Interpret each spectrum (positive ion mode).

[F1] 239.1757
239.175 : 100 precursor, 222.149 : 2 C13H20NO2+ (loss of NH3), 222.136 : 1, 197.129 : 1, 197.088 : 1, 166.086 : 28 C9H12NO2+ (loss of C4H11N), 163.074 : 1, 157.081 : 2, 148.076 : 1, 140.142 : 1, 138.089 : 1, 123.116 : 20 C9H15+, 121.066 : 1, 120.081 : 2 C8H10N+, 105.035 : 1, 100.038 : 1, 95.088 : 1, 84.083 : 2, 83.052 : 1, 81.071 : 4 C6H9+, 79.057 : 1, 67.058 : 1
ID: Likely formula C13H22N2O2 ([M+H]+, ion C13H23N2O2+). Confidence 0.96. Observed at 24 s.
Chance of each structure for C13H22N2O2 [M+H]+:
  1-(2,2,6,6-tetramethylpiperidin-4-yl)pyrrolidine-2,5-dione, CC1(C)CC(N2C(=O)CCC2=O)CC(C)(C)N1 (0.49)
  1-(2,2,6,6-tetramethylpiperidin-4-yl)pyrrolidine-2,4-dione, CC1(C)CC(N2CC(=O)CC2=O)CC(C)(C)N1 (0.12)
  3-(2,2,6,6-tetramethylpiperidin-4-yl)pyrrolidine-2,5-dione, CC1(C)CC(C2CC(=O)NC2=O)CC(C)(C)N1 (0.04)
  something else (0.35)

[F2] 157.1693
157.171 : 100 precursor, 140.144 : 48 C9H18N+ (loss of NH3), 84.083 : 2, 58.068 : 44, 55.057 : 3
ID: 4-Amino-2,2,6,6-tetramethylpyridine, C9H20N2, [M+H]+, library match (level 2). SMILES CC1(C)CC(N)CC(C)(C)N1. Observed at 29 s.

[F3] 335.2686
335.271 : 100 precursor, 318.242 : 1, 277.177 : 2, 262.181 : 23 C16H24NO2+ (loss of C4H11N), 256.973 : 19, 244.173 : 1, 209.098 : 1, 203.096 : 1, 197.082 : 1, 196.134 : 6 C11H18NO2+, 150.066 : 2, 149.038 : 1, 149.020 : 2, 123.134 : 1, 123.117 : 6 C9H15+, 121.102 : 1, 81.069 : 3
ID: Ion formula C20H35N2O2+; adduct and structure open. Confidence 0.97. Observed at 31 s.
Chance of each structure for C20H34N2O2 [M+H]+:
  CC1(C)CC(NC(=O)C23CCC(C)(C(=O)C2)C3(C)C)CC(C)(C)N1 (0.36)
  CC1(C)CC(NC(=O)C23CC4CCC2(C)C4(C)CO3)CC(C)(C)N1 (0.05)
  CCC(=NC1CC(C)(C)NC(C)(C)C1)C1=C(O)CC(C)(C)CC1=O (0.05)
  something else (0.54)

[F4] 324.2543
324.254 : 56 precursor, 307.227 : 34 C19H31O3+ (loss of NH3), 307.183 : 5, 289.217 : 100 C19H29O2+ (loss of H2O + NH3), 271.207 : 72 C19H27O+ (loss of 2 H2O + NH3), 261.222 : 41 C18H29O+ (loss of CH5NO2), 253.195 : 24 C19H25+ (loss of H9NO3), 243.211 : 23 C18H27+ (loss of CH7NO3), 227.180 : 5 C17H23+ (loss of C2H11NO3), 223.107 : 5, 215.141 : 8, 211.148 : 7 C16H19+, 197.132 : 12, 187.147 : 7, 173.131 : 7, 171.115 : 7, 165.129 : 8, 159.117 : 10 C12H15+, 155.085 : 6, 147.117 : 12 C11H15+, 145.101 : 12 C11H13+, 119.084 : 6
ID: Likely formula C19H30O3 ([M+NH4]+, ion C19H34NO3+). Confidence 0.92. Observed at 50 s.

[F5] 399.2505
399.251 : 100 precursor, 358.201 : 1, 340.260 : 3, 339.250 : 2, 338.989 : 1, 338.969 : 3, 317.112 : 1, 299.163 : 33 C12H28O6P+ from *OP(=O)(OCCOCCCC)OCCOCCCC, 298.168 : 1, 256.966 : 2, 243.107 : 1, 242.150 : 1, 225.091 : 1, 199.073 : 20 C6H16O5P+, 143.008 : 3, 125.000 : 1, 101.098 : 2, 98.985 : 1, 88.114 : 1, 86.031 : 1, 85.030 : 5, 57.073 : 2
ID: [M+H]+ of C18H39O7P: Tri(butoxyethyl)phosphate, CCCCOCCOP(=O)(OCCOCCCC)OCCOCCCC. Confidence 0.93. Observed at 68 s.
Chance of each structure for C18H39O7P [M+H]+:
  Tri(butoxyethyl)phosphate, CCCCOCCOP(=O)(OCCOCCCC)OCCOCCCC (0.93)
  something else (0.07)

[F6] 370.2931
370.295 : 100 precursor, 353.325 : 4, 353.294 : 4, 353.268 : 32 C21H37O4+ (loss of NH3), 352.331 : 11, 352.225 : 14, 335.290 : 17, 329.205 : 4, 325.288 : 7, 251.959 : 4, 233.054 : 3, 227.127 : 86 C12H19O4+, 165.090 : 19 C10H13O2+, 128.084 : 4, 121.066 : 15 C8H9O+, 102.127 : 5, 100.111 : 6, 93.070 : 3, 88.113 : 24, 69.075 : 4, 59.060 : 5, 57.078 : 4
ID: Ion formula C21H40NO4+; adduct and structure open. Confidence 1.00. Observed at 93 s.

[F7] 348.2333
348.232 : 51 precursor, 331.262 : 2, 331.206 : 20 C24H27O+ (loss of NH3), 331.004 : 8, 252.999 : 2, 176.990 : 2, 119.086 : 100 C9H11+, 98.985 : 3, 91.055 : 12 C7H7+
ID: Likely formula C24H26O ([M+NH4]+, ion C24H30NO+). Confidence 0.90. Observed at 117 s.
Chance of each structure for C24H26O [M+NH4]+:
  2,4-Bis(1-methyl-1-phenylethyl)phenol, CC(C)(c1ccccc1)c1ccc(O)c(C(C)(C)c2ccccc2)c1 (0.18)
  3,5-bis(2-phenylpropan-2-yl)phenol, CC(C)(c1ccccc1)c1cc(O)cc(C(C)(C)c2ccccc2)c1 (0.03)
  something else (0.79)

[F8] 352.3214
352.321 : 100 precursor, 337.157 : 12, 335.324 : 4, 335.297 : 44 C22H39O2+ (loss of NH3), 317.302 : 2, 317.279 : 3, 307.313 : 2, 307.304 : 2, 269.161 : 2, 209.146 : 3, 173.131 : 2, 161.132 : 2, 153.127 : 2 C10H17O+, 147.115 : 2, 141.129 : 2, 127.108 : 2, 109.101 : 4 C8H13+, 95.084 : 5, 81.070 : 6 C6H9+, 79.061 : 2, 69.072 : 2, 67.056 : 3
ID: Ion formula C22H42NO2+; adduct and structure open. Confidence 0.97. Observed at 119 s.

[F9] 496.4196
496.421 : 100 precursor, 479.468 : 2, 479.394 : 42 C26H55O7+ (loss of NH3), 478.322 : 4, 436.221 : 1, 414.271 : 10, 414.247 : 2, 411.169 : 1, 391.346 : 1, 329.304 : 3, 285.277 : 3, 283.176 : 18 C12H27O7+, 195.115 : 1, 184.074 : 10, 177.112 : 4, 133.087 : 7, 104.105 : 1, 89.061 : 4, 88.114 : 2
ID: Likely formula C26H54O7 ([M+NH4]+, ion C26H58NO7+). Confidence 0.92. Observed at 150 s.
Chance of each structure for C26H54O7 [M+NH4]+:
  3,6,9,12,15,18-Hexaoxadotriacontan-1-ol, CCCCCCCCCCCCCCOCCOCCOCCOCCOCCOCCO (0.30)
  CCCCCCCCCCCCC(C)OCCOCCOCCOCCOCCOCCO (in silico) (0.07)
  something else (0.63)

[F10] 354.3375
354.337 : 100 precursor, 337.335 : 4, 337.309 : 21 C22H41O2+ (loss of NH3), 337.225 : 7, 336.326 : 46 C22H42NO+ (loss of H2O), 319.301 : 32 C22H39O+ (loss of H2O + NH3), 319.225 : 6, 301.290 : 15 C22H37+ (loss of 2 H2O + NH3), 294.209 : 4, 228.194 : 10, 212.200 : 10, 147.114 : 4, 135.118 : 5 C10H15+, 133.099 : 4, 123.118 : 4 C9H15+, 109.103 : 5, 97.102 : 8 C7H13+, 95.087 : 6, 88.112 : 10 C5H14N+, 83.086 : 7 C6H11+, 81.070 : 8 C6H9+, 69.074 : 4
ID: Ion formula C22H44NO2+; adduct and structure open. Confidence 1.00. Observed at 153 s.

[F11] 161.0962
161.096 : 100 precursor, 159.079 : 3, 146.072 : 22 C10H10O+•, 145.063 : 11, 144.060 : 2, 143.086 : 2 C11H11+ (loss of H2O), 133.100 : 9 C10H13+ (loss of CO), 133.066 : 2, 132.061 : 3, 131.048 : 14, 129.070 : 1 C10H9+ (loss of CH4O), 128.062 : 7 C10H8+•, 127.052 : 4, 121.067 : 8, 117.071 : 4 C9H9+ (loss of C2H4O), 115.053 : 4, 105.071 : 12 C8H9+ (loss of C3H4O), 103.054 : 4 C8H7+ (loss of C3H6O), 93.069 : 1, 91.055 : 3 C7H7+ (loss of C4H6O), 79.058 : 2, 77.039 : 4 C6H5+ (loss of C5H8O)
ID: Ion formula C11H13O+; adduct and structure open. Confidence 1.00. Observed at 154 s.

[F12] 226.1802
226.179 : 100 precursor, 209.154 : 30 C13H21O2+ (loss of NH3), 208.171 : 22 C13H22NO+ (loss of H2O), 191.141 : 17, 184.146 : 4, 180.174 : 8 C12H22N+ (loss of CH2O2), 173.132 : 43 C13H17+ (loss of 2 H2O + NH3), 163.146 : 11, 147.120 : 9, 145.098 : 6, 143.156 : 12, 142.068 : 6, 131.086 : 16 C10H11+ (loss of C3H13NO2), 121.102 : 6 C9H13+, 117.069 : 5 C9H9+, 107.086 : 12 C8H11+, 105.071 : 5 C8H9+, 95.086 : 11 C7H11+, 93.073 : 12, 81.072 : 8, 79.055 : 10 C6H7+, 67.057 : 9
ID: Ion formula C13H24NO2+; adduct and structure open. Confidence 0.99. Observed at 180 s.

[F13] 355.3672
355.370 : 3 precursor, 338.342 : 100 C22H44NO+ (loss of NH3), 321.316 : 20, 303.305 : 12, 149.133 : 3, 135.117 : 3, 97.102 : 3, 83.087 : 3, 69.072 : 2
ID: Best ion formula, uncertain: C22H47N2O+. Confidence 0.81. Observed at 271 s.

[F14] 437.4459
437.444 : 77 precursor, 420.391 : 3, 420.325 : 2, 420.306 : 4, 392.288 : 15, 391.285 : 5, 377.298 : 2, 350.343 : 4 C23H44NO+ (loss of C5H13N), 280.157 : 3, 167.031 : 3, 150.025 : 6, 149.023 : 14, 100.113 : 100 C6H14N+, 88.113 : 10 C5H14N+, 83.087 : 11, 55.057 : 2
ID: Likely formula C28H56N2O ([M+H]+, ion C28H57N2O+). Confidence 0.94. Observed at 271 s.

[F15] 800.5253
800.523 : 100 precursor, 783.500 : 1 C46H72O8P+ (loss of NH3), 782.571 : 2, 671.503 : 1, 659.449 : 1, 611.517 : 1, 611.489 : 1, 410.284 : 1, 397.287 : 1 C23H42O3P+, 393.289 : 7 C23H39NO4+•, 392.287 : 11, 391.282 : 6, 385.276 : 1, 184.074 : 13 C5H15NO4P+, 168.036 : 1, 167.038 : 1, 150.033 : 2, 149.025 : 3
ID: Level 3: PC 38:9 | C46H74NO8P | [M+H]+. Observed at 302 s.

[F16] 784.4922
784.502 : 100, 726.505 : 5, 643.471 : 40, 599.503 : 77 C39H67O4+, 313.274 : 7 C19H37O3+
ID: phosphatidylethanolamine; PE 40:10; C45H70NO8P; [M+H]+. Observed at 307 s.

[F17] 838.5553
838.545 : 68, 821.529 : 14 C46H78O10P+ (loss of NH3), 780.534 : 2, 751.498 : 3, 697.500 : 6, 695.481 : 2, 653.542 : 14, 652.532 : 3, 649.516 : 100
ID: phosphatidylglycerol (or its isomer BMP); PG 40:7; C46H77O10P; [M+NH4]+. Sum composition; the individual chains are not resolved. Observed at 318 s.

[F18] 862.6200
844.611 : 38 C46H86NO12+ (loss of H2O), 804.552 : 99 C42H78NO13+ (loss of C4H10), 721.515 : 15 C38H73O12+, 677.549 : 100, 538.518 : 6 C34H68NO3+, 520.508 : 35 C34H66NO2+, 502.497 : 4 C34H64NO+, 264.270 : 11 C18H34N+, 184.073 : 11 C9H12O4+•
ID: Likely formula C46H87NO13 ([M+H]+, ion C46H88NO13+). Confidence 0.95. Observed at 350 s.

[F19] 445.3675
445.368 : 100 precursor, 428.382 : 2, 427.357 : 8 C29H47O2+ (loss of H2O), 417.371 : 8 C28H49O2+ (loss of CO), 409.345 : 1 C29H45O+ (loss of 2 H2O), 399.365 : 2 C28H47O+ (loss of CH2O2), 307.300 : 12 C21H39O+, 289.290 : 10 C21H37+, 231.139 : 2 C15H19O2+, 221.118 : 2 C13H17O3+, 219.137 : 2 C14H19O2+, 193.086 : 3 C11H13O3+, 165.092 : 4 C10H13O2+, 165.056 : 2 C9H9O3+, 163.149 : 3 C12H19+, 151.077 : 1, 149.133 : 3 C11H17+, 139.076 : 12 C8H11O2+, 123.117 : 1 C9H15+, 95.087 : 2, 81.072 : 1, 69.073 : 2
ID: Ion formula C29H49O3+; adduct and structure open. Confidence 0.98. Observed at 354 s.

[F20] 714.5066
714.501 : 100 precursor, 703.571 : 12, 697.482 : 4 C39H70O8P+ (loss of NH3), 666.479 : 3, 599.503 : 16, 573.486 : 97 C37H65O4+, 542.492 : 2, 313.276 : 2, 184.073 : 6 C5H15NO4P+
ID: Formula only (level 4): ion C39H73NO8P+; adduct uncertain. Observed at 355 s.

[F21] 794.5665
794.567 : 100 precursor, 764.521 : 1 C43H75NO8P+ (loss of C2H6), 707.538 : 14 C42H76O6P+ (loss of C3H5NO2), 706.536 : 2, 699.266 : 1, 653.544 : 4, 624.505 : 1, 623.505 : 1, 605.550 : 1 C39H73O4+, 184.073 : 19 C5H15NO4P+
ID: Ion formula C45H81NO8P+; adduct and structure open. Confidence 0.98. Observed at 365 s.

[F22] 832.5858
832.580 : 100 precursor, 829.926 : 4, 649.512 : 1, 568.341 : 1, 550.326 : 1, 522.355 : 1, 504.343 : 1, 184.963 : 1, 184.074 : 21 C5H15NO4P+, 125.001 : 2 C2H6O4P+, 86.098 : 1
ID: PC 40:7, C48H82NO8P, [M+H]+; phosphatidylcholine by its class-specific fragments. Observed at 376 s.

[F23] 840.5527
840.560 : 100 precursor, 782.570 : 45, 699.532 : 89, 655.564 : 82 C43H75O4+, 184.073 : 5 C5H15NO4P+
ID: The ion is best explained as C49H79NO8P+. Observed at 381 s.

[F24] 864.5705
864.571 : 91 precursor, 806.567 : 100 C46H81NO8P+ (loss of C2H2O2), 804.482 : 7, 761.442 : 2, 723.533 : 14 C42H76O7P+, 679.564 : 69, 184.073 : 9
ID: [M+H]+ of PS 42:6, C48H82NO10P (rule-based lipid annotation). Observed at 384 s.

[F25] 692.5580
692.556 : 100 precursor, 577.518 : 7 C37H69O4+, 551.499 : 13, 184.073 : 28 C5H15NO4P+, 125.000 : 1
ID: Lipid PC O-30:0 (C38H78NO7P, [M+H]+); chains and positions are not fixed. Confidence 0.98. Observed at 393 s.

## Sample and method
Sample origin: Mus musculus
Enos background: +/+
Material: retina
Health: diabetic
Genotype: db/db
Study: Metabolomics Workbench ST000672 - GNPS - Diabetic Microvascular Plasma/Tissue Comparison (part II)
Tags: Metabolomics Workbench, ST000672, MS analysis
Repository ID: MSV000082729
